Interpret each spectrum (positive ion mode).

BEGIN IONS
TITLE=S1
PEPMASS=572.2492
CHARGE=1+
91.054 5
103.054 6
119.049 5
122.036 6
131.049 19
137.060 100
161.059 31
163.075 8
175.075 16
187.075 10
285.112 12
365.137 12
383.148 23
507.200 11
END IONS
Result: C30H38NO10+; most likely C30H34O10 as [M+NH4]+. No structure assigned. Energy setting: 27.5.
Peaks: m/z 383.148 C22H23O6+ | m/z 365.137 C22H21O5+ | m/z 285.112 C17H17O4+ | m/z 187.075 C12H11O2+ | m/z 175.075 C11H11O2+ | m/z 163.075 C10H11O2+ | m/z 161.059 C10H9O2+ | m/z 137.060 C8H9O2+ | m/z 131.049 C9H7O+ | m/z 119.049 C8H7O+ | m/z 103.054 C8H7+ | m/z 91.054 C7H7+

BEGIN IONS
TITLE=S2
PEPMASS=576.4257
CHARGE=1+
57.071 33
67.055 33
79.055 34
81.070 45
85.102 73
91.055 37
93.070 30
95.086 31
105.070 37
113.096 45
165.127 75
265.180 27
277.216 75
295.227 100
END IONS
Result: C34H58NO6+; most likely C34H54O6 as [M+NH4]+. No structure assigned. Energy setting: 27.5.
Peaks: m/z 295.227 C18H31O3+ | m/z 277.216 C18H29O2+ | m/z 265.180 C16H25O3+ | m/z 165.127 C11H17O+ | m/z 113.096 C7H13O+ | m/z 105.070 C8H9+ | m/z 95.086 C7H11+ | m/z 93.070 C7H9+ | m/z 91.055 C7H7+ | m/z 85.102 C6H13+ | m/z 81.070 C6H9+ | m/z 79.055 C6H7+ | m/z 67.055 C5H7+ | m/z 57.071 C4H9+

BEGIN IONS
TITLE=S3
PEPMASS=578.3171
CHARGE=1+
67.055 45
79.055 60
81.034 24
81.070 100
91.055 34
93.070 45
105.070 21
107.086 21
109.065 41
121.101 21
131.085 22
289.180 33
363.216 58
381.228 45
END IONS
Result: C27H48NO12+; most likely C27H44O12 as [M+NH4]+. No structure assigned. Energy setting: 27.5.
Peaks: m/z 381.228 C21H33O6+ | m/z 289.180 C18H25O3+ | m/z 131.085 C10H11+ | m/z 121.101 C9H13+ | m/z 109.065 C7H9O+ | m/z 107.086 C8H11+ | m/z 105.070 C8H9+ | m/z 93.070 C7H9+ | m/z 91.055 C7H7+ | m/z 81.070 C6H9+ | m/z 81.034 C5H5O+ | m/z 79.055 C6H7+ | m/z 67.055 C5H7+

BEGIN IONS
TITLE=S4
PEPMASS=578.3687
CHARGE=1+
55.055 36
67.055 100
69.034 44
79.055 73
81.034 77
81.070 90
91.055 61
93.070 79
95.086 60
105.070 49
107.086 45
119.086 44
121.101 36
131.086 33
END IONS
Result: C32H52NO8+; most likely C32H48O8 as [M+NH4]+. No structure assigned. Energy setting: 27.5.
Peaks: m/z 131.086 C10H11+ | m/z 121.101 C9H13+ | m/z 119.086 C9H11+ | m/z 107.086 C8H11+ | m/z 105.070 C8H9+ | m/z 95.086 C7H11+ | m/z 93.070 C7H9+ | m/z 91.055 C7H7+ | m/z 81.070 C6H9+ | m/z 81.034 C5H5O+ | m/z 79.055 C6H7+ | m/z 69.034 C4H5O+ | m/z 67.055 C5H7+ | m/z 55.055 C4H7+

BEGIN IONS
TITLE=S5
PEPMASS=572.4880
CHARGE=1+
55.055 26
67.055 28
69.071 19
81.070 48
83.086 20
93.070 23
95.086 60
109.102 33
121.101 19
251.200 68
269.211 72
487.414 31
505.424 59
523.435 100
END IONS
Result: Tentative composition C33H66NO6+. Energy setting: 27.5.
Peaks: m/z 523.435 C32H59O5+ (CH7NO lost) | m/z 505.424 C32H57O4+ (CH9NO2 lost) | m/z 487.414 C32H55O3+ (CH11NO3 lost) | m/z 269.211 C16H29O3+ | m/z 251.200 C16H27O2+ | m/z 121.101 C9H13+ | m/z 109.102 C8H13+ | m/z 95.086 C7H11+ | m/z 93.070 C7H9+ | m/z 83.086 C6H11+ | m/z 81.070 C6H9+ | m/z 69.071 C5H9+ | m/z 67.055 C5H7+ | m/z 55.055 C4H7+

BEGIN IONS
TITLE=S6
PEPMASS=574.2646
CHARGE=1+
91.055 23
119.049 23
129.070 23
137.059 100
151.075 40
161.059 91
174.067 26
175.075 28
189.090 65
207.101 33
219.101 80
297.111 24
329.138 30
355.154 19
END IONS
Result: C30H40NO10+; most likely C30H36O10 as [M+NH4]+. No structure assigned. Energy setting: 27.5.
Chance of each structure for C30H36O10 [M+NH4]+: COc1cc(C(O)C(CO)Oc2ccc(C3Oc4c(OC)cc(CCCO)cc4C3CO)cc2OC)ccc1O, p=0.38 | other, p=0.62
Peaks: m/z 355.154 C21H23O5+ | m/z 329.138 C19H21O5+ | m/z 189.090 C12H13O2+ | m/z 175.075 C11H11O2+ | m/z 174.067 C11H10O2+• | m/z 161.059 C10H9O2+ | m/z 151.075 C9H11O2+ | m/z 137.059 C8H9O2+ | m/z 129.070 C10H9+ | m/z 119.049 C8H7O+ | m/z 91.055 C7H7+

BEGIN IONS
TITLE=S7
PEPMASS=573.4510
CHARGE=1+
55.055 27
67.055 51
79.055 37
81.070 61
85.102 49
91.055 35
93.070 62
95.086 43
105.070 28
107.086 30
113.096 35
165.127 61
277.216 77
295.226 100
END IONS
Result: Precursor ion composition C36H61O5+; no structure assigned. Energy setting: 27.5.
Peaks: m/z 295.226 C18H31O3+ | m/z 277.216 C18H29O2+ | m/z 165.127 C11H17O+ | m/z 113.096 C7H13O+ | m/z 107.086 C8H11+ | m/z 105.070 C8H9+ | m/z 95.086 C7H11+ | m/z 93.070 C7H9+ | m/z 91.055 C7H7+ | m/z 85.102 C6H13+ | m/z 81.070 C6H9+ | m/z 79.055 C6H7+ | m/z 67.055 C5H7+ | m/z 55.055 C4H7+

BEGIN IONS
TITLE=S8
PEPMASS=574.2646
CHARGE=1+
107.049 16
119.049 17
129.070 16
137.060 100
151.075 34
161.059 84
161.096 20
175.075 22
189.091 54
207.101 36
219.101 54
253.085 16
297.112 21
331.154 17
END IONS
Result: C30H40NO10+; most likely C30H36O10 as [M+NH4]+. No structure assigned. Energy setting: 27.5.
Chance of each structure for C30H36O10 [M+NH4]+: COc1cc(C(O)C(CO)Oc2ccc(C3Oc4c(OC)cc(CCCO)cc4C3CO)cc2OC)ccc1O, p=0.38 | other, p=0.62
Peaks: m/z 331.154 C19H23O5+ | m/z 297.112 C18H17O4+ | m/z 219.101 C13H15O3+ | m/z 207.101 C12H15O3+ | m/z 189.091 C12H13O2+ | m/z 175.075 C11H11O2+ | m/z 161.096 C11H13O+ | m/z 161.059 C10H9O2+ | m/z 151.075 C9H11O2+ | m/z 137.060 C8H9O2+ | m/z 129.070 C10H9+ | m/z 119.049 C8H7O+ | m/z 107.049 C7H7O+

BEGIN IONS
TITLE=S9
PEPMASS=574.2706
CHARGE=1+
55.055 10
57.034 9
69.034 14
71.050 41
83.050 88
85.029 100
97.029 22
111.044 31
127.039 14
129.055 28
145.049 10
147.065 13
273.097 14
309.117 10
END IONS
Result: C23H44NO15+; most likely C23H40O15 as [M+NH4]+. No structure assigned. Energy setting: 27.5.
Peaks: m/z 309.117 C12H21O9+ | m/z 273.097 C12H17O7+ | m/z 147.065 C6H11O4+ | m/z 145.049 C6H9O4+ | m/z 129.055 C6H9O3+ | m/z 127.039 C6H7O3+ | m/z 111.044 C6H7O2+ | m/z 97.029 C5H5O2+ | m/z 85.029 C4H5O2+ | m/z 83.050 C5H7O+ | m/z 71.050 C4H7O+ | m/z 69.034 C4H5O+ | m/z 57.034 C3H5O+ | m/z 55.055 C4H7+

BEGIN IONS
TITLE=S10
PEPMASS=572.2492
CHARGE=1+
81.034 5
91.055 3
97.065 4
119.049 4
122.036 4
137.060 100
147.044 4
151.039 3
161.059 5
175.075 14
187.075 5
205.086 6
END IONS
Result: C30H38NO10+; most likely C30H34O10 as [M+NH4]+. No structure assigned. Energy setting: 27.5.
Peaks: m/z 205.086 C12H13O3+ | m/z 187.075 C12H11O2+ | m/z 175.075 C11H11O2+ | m/z 161.059 C10H9O2+ | m/z 147.044 C9H7O2+ | m/z 137.060 C8H9O2+ | m/z 119.049 C8H7O+ | m/z 81.034 C5H5O+

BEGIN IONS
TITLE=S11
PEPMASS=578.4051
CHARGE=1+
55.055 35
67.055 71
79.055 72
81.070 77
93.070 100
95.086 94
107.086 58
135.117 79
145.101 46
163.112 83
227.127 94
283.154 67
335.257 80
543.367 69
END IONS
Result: C33H56NO7+; most likely C33H52O7 as [M+NH4]+. No structure assigned. Energy setting: 27.5.
Peaks: m/z 543.367 C33H51O6+ (H2O + NH3 lost) | m/z 335.257 C21H35O3+ | m/z 283.154 C15H23O5+ | m/z 227.127 C12H19O4+ | m/z 163.112 C11H15O+ | m/z 145.101 C11H13+ | m/z 135.117 C10H15+ | m/z 107.086 C8H11+ | m/z 95.086 C7H11+ | m/z 93.070 C7H9+ | m/z 81.070 C6H9+ | m/z 79.055 C6H7+ | m/z 67.055 C5H7+ | m/z 55.055 C4H7+

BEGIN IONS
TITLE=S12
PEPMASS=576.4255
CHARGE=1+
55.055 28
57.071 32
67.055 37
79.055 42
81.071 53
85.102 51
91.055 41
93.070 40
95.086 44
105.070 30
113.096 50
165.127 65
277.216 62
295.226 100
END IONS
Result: C34H58NO6+; most likely C34H54O6 as [M+NH4]+. No structure assigned. Energy setting: 27.5.
Peaks: m/z 295.226 C18H31O3+ | m/z 277.216 C18H29O2+ | m/z 165.127 C11H17O+ | m/z 113.096 C7H13O+ | m/z 105.070 C8H9+ | m/z 95.086 C7H11+ | m/z 93.070 C7H9+ | m/z 91.055 C7H7+ | m/z 85.102 C6H13+ | m/z 81.071 C6H9+ | m/z 79.055 C6H7+ | m/z 67.055 C5H7+ | m/z 57.071 C4H9+ | m/z 55.055 C4H7+

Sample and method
Source given for the study: Cycas revoluta
Mass spectrometer: Q Exactive
Study: Reference metabolome of Cycas revoluta, several tissues, redundant spectra removed
